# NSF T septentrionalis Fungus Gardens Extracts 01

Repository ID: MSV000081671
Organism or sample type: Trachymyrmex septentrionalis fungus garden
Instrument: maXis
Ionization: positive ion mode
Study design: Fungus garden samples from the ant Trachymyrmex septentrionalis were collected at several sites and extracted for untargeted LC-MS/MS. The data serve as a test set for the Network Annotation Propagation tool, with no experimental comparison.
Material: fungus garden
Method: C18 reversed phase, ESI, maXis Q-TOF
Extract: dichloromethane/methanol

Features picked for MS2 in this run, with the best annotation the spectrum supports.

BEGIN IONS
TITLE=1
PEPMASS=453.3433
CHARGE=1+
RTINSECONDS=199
182.157 11
209.165 37 C12H21N2O+
210.149 39 C12H20NO2+
226.192 13 C12H24N3O+
227.177 6
326.280 28 C18H36N3O2+ (loss of C6H9NO2)
336.230 14
435.333 43 C24H43N4O3+ (loss of H2O)
436.336 9
453.343 100 precursor
END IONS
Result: Composition C24H45N4O4+; not identified further. Likely class: Lactams.

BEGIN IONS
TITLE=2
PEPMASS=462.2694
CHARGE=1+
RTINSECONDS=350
173.082 46 C8H13O4+
211.134 19
217.106 84 C10H17O5+
218.110 12
255.161 66
273.168 9 C14H25O5+ (loss of C8H15NO4)
345.157 40
401.216 16 C20H33O8+ (loss of C2H7NO)
445.243 100 C22H37O9+ (loss of NH3)
446.246 28
END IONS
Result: Ion C22H40NO9+, likely [M+NH4]+ of C22H36O9; structure open.

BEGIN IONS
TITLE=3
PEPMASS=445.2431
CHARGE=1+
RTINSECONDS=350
173.081 41 C8H13O4+
199.096 7 C10H15O4+
217.107 100 C10H17O5+
218.107 8
255.160 48 C14H23O4+ (loss of C8H14O5)
256.162 13
345.158 22
346.154 6
383.204 12
445.244 30 precursor
END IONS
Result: Composition C22H37O9+; not identified further. Another ion of the same compound would help confirm this.

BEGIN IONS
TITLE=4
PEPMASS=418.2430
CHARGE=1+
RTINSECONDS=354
173.080 89 C8H13O4+
173.157 7
211.132 16 C12H19O3+
232.975 13
255.159 56 C14H23O4+ (loss of C6H13NO4)
273.173 28 C17H23NO2+•
346.976 7
401.216 100 C20H33O8+ (loss of NH3)
402.215 26
403.226 7
END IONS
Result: Composition C20H36NO8+; not identified further.

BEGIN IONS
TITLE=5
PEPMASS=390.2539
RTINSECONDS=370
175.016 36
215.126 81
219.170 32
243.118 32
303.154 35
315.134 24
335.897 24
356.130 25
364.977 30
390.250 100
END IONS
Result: Unassigned.

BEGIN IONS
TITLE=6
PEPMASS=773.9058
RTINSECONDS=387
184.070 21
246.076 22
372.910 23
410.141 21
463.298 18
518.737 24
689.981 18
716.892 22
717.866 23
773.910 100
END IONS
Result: No confident match or formula.

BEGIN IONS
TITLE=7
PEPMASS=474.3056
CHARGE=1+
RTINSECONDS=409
193.123 10
211.133 100 C12H19O3+
212.136 14
229.142 45 C12H21O4+
230.147 9
321.170 6
331.072 7
339.180 10
413.151 16
439.271 7
END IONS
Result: Ion C24H44NO8+, likely [M+NH4]+ of C24H40O8; structure open.

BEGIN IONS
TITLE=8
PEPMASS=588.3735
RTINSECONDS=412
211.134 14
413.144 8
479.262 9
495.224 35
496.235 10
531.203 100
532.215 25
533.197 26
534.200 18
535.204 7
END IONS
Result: No confident match or formula.

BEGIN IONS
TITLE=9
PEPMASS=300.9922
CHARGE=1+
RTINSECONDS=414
165.978 10 C7H4NS2+ (loss of C7H5NS)
166.985 3 C7H5NS2+•
224.040 2 C13H8N2S+•
225.044 2
257.024 2
267.006 2
268.015 6
269.021 3 C14H9N2S2+ (loss of S)
270.018 1
300.992 100 precursor
END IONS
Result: Ion C14H9N2S3+, likely [M+H]+ of C14H8N2S3; structure open.
Possible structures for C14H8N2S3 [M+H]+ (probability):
  1-isothiocyanato-4-(4-isothiocyanatophenyl)sulfanylbenzene, S=C=Nc1ccc(Sc2ccc(N=C=S)cc2)cc1 4%
  2-(1,3-benzothiazol-2-ylsulfanyl)-1,3-benzothiazole, c1ccc2sc(Sc3nc4ccccc4s3)nc2c1 3%
  1-isothiocyanato-2-(2-isothiocyanatophenyl)sulfanylbenzene, S=C=Nc1ccccc1Sc1ccccc1N=C=S 3%
  3-(1,3-benzothiazol-2-yl)-1,3-benzothiazole-2-thione, S=c1sc2ccccc2n1-c1nc2ccccc2s1 3%
  2-(4-isothiocyanatophenyl)sulfanyl-1,3-benzothiazole, S=C=Nc1ccc(Sc2nc3ccccc3s2)cc1 3%
  other 84%

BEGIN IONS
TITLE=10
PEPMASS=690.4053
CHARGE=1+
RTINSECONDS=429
173.080 24 C8H13O4+
211.132 32 C12H19O3+
217.108 24 C10H17O5+
229.144 27 C12H21O4+
255.159 53 C14H23O4+
401.216 64 C20H33O8+
445.247 38
573.291 18 C28H45O12+ (loss of C6H15NO)
673.380 100 C34H57O13+ (loss of NH3)
674.377 35
END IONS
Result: Ion C34H60NO13+, likely [M+NH4]+ of C34H56O13; structure open.

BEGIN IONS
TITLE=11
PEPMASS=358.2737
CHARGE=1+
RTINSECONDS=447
173.099 3
191.090 3
191.143 100 C13H19O+ (loss of C10H17NO)
192.146 10
199.111 3
208.110 11
217.115 3
258.909 4
301.181 4
356.336 3
END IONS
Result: Ion C23H36NO2+, likely [M+NH4]+ of C23H32O2; structure open. Likely class: Benzene and substituted derivatives.
Possible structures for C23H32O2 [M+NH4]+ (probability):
  CC(C)(C)c1cc(C(C)(C)c2ccc(O)c(C(C)(C)C)c2)ccc1O 9%
  Cc1cc(O)c(C(C)C)cc1C(C)(C)c1cc(C(C)C)c(O)cc1C 4%
  other 87%

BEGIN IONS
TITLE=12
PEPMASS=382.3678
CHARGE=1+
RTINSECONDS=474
199.144 5
234.185 6
247.146 7
264.200 6
289.054 6
295.208 6
312.051 7
338.284 7
364.357 100 C24H46NO+ (loss of H2O)
365.360 19
END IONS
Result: Composition C24H48NO2+; not identified further.

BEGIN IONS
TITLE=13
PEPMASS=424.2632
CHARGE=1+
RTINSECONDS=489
184.075 4
223.109 11
224.116 6
225.126 11 C16H17O+ (loss of C14H17N)
251.143 100 C18H19O+ (loss of C12H15N)
252.146 17
301.158 22 C22H21O+ (loss of C8H13N)
302.165 7
329.190 23 C24H25O+ (loss of C6H9N)
330.193 10
END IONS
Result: Ion C30H34NO+, likely [M+NH4]+ of C30H30O; structure open.
Possible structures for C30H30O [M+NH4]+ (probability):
  2,4,6-tris(1-phenylethyl)phenol, CC(c1ccccc1)c1cc(C(C)c2ccccc2)c(O)c(C(C)c2ccccc2)c1 29%
  2,3,6-tris(1-phenylethyl)phenol, CC(c1ccccc1)c1ccc(C(C)c2ccccc2)c(C(C)c2ccccc2)c1O 8%
  2,4,5-tris(1-phenylethyl)phenol, CC(c1ccccc1)c1cc(C(C)c2ccccc2)c(C(C)c2ccccc2)cc1O 7%
  other 56%

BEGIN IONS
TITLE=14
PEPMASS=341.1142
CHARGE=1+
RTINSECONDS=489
206.101 2
225.050 1
226.056 12 C13H10N2S+•
227.057 3
228.065 2
259.036 100 C13H11N2S2+ (loss of C6H10)
260.040 13
261.030 4
308.131 2
341.110 4 precursor
END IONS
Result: Ion C19H21N2S2+, likely [M+H]+ of C19H20N2S2; structure open.

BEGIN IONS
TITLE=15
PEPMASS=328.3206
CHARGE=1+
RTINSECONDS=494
187.117 5
203.085 4
249.256 4
251.143 31
299.141 5
310.310 100 C20H40NO+ (loss of H2O)
311.295 66 C20H39O2+ (loss of NH3)
312.299 14
317.025 4
326.385 5
END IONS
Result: Composition C20H42NO2+; not identified further.

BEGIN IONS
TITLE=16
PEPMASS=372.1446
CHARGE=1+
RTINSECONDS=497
191.143 11 C13H19O+ (loss of C8H7NS2)
253.195 4
260.020 52 C13H10NOS2+ (loss of C8H16)
261.024 6
262.017 4
283.259 3
316.082 100 C17H18NOS2+ (loss of C4H8)
317.086 21
318.084 5
372.143 59 precursor
END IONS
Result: Ion C21H26NOS2+, likely [M+H]+ of C21H25NOS2; structure open.
Possible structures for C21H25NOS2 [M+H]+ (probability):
  CC(C)(C)c1cc(Sc2nc3ccccc3s2)cc(C(C)(C)C)c1O (in silico) 19%
  CC(C)(C)c1cc(Sc2nc3ccccc3s2)c(O)c(C(C)(C)C)c1 (in silico) 4%
  other 77%

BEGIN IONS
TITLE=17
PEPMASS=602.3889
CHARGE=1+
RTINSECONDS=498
211.132 14 C12H19O3+
239.147 18 C9H20N4NaO2+
406.213 11
413.216 51 C20H30N4NaO4+ (loss of C10H23NO2)
414.216 36
431.224 17 C20H32N4NaO5+ (loss of C10H21NO)
520.071 12
585.359 100 C30H50N4NaO6+ (loss of NH3)
586.363 16
587.376 19
END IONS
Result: Formula C30H53N5O6 ([M+Na]+), rings plus double bonds: 7. No structure assigned.

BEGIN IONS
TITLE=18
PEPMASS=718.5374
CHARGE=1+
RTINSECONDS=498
184.073 16 C5H15NO4P+
239.236 8 C16H31O+
265.247 10
308.293 9
337.107 7
436.139 7
575.503 32 C37H67O4+ (loss of C2H10NO4P)
576.511 24 C33H71NO4P+ (loss of C6H6O4)
577.519 100 C37H69O4+ (loss of C2H8NO4P)
578.517 34
END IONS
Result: Composition C39H77NO8P+; not identified further.

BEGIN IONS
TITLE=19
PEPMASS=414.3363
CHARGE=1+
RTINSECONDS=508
175.115 2
176.110 2
191.143 100 C13H19O+
192.147 15
193.145 2
247.205 42 C17H27O+ (loss of C10H17NO)
248.207 12
253.201 2
313.205 2
349.262 2
END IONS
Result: Ion C27H44NO2+, likely [M+NH4]+ of C27H40O2; structure open.

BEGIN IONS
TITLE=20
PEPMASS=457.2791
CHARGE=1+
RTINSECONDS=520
180.005 11
194.124 10
211.133 100 C12H19O3+
212.135 19
221.084 19
229.144 58 C12H21O4+
230.148 34
309.279 20 C20H37O2+ (loss of C4H4O6)
329.188 10
339.181 13 C18H27O6+ (loss of C6H14O2)
END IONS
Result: Composition C24H41O8+; not identified further.
